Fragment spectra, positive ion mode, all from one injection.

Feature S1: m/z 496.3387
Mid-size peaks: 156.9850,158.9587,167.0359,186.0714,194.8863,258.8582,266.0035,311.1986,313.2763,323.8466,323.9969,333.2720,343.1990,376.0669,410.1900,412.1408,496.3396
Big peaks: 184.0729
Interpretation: Level 3: LPC 16:0 | C24H50NO7P | [M+H]+. Branching and the place of the chain on the backbone are not determined. Retention time: 354 s.
Peak formulas, by exact mass: 184.0729 = C5H15NO4P+; 311.1986 = C14H32O5P+; 496.3396 = C24H51NO7P+ (precursor)

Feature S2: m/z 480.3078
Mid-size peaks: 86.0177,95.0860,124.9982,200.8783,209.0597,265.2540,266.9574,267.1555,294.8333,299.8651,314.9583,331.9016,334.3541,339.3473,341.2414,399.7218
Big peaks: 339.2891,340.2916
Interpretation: Level 3: LPE 18:1 | C23H46NO7P | [M+H]+. Double-bond position and branching are not determined. Retention time: 358 s.
Peak formulas, by exact mass: 95.0860 = C7H11+; 265.2540 = C18H33O+; 339.2891 = C21H39O3+; 341.2414 = C16H38O5P+

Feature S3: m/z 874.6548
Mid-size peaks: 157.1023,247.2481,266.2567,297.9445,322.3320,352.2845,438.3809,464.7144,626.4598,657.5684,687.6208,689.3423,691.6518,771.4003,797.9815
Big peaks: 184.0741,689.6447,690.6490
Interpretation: phosphatidylserine; PS 42:1; C48H92NO10P; [M+H]+. Sum composition; the individual chains are not resolved. Retention time: 590 s.
Peak formulas, by exact mass: 352.2845 = C21H38NO3+; 657.5684 = C39H77O7+; 689.6447 = C45H85O4+

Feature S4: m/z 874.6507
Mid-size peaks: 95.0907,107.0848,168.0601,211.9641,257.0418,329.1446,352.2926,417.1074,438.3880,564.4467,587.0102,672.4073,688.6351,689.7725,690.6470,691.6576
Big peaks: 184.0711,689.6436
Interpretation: PS 42:1, C48H92NO10P, [M+H]+; phosphatidylserine by its class-specific fragments. Retention time: 622 s.
Peak formulas, by exact mass: 107.0848 = C8H11+; 688.6351 = C41H87NO4P+; 689.6436 = C45H85O4+; 691.6576 = C45H87O4+

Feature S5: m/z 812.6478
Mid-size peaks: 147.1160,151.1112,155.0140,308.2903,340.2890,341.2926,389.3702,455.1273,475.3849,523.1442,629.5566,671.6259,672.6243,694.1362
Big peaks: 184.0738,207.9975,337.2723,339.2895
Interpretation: Level 4: C47H91NO7P+. Retention time: 683 s.
Peak formulas, by exact mass: 147.1160 = C11H15+; 151.1112 = C10H15O+; 337.2723 = C21H37O3+; 339.2895 = C21H39O3+

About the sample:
Instrument: maXis
Run type: blank
Method: organic extract, maXis
Data set: Human dataset
MassIVE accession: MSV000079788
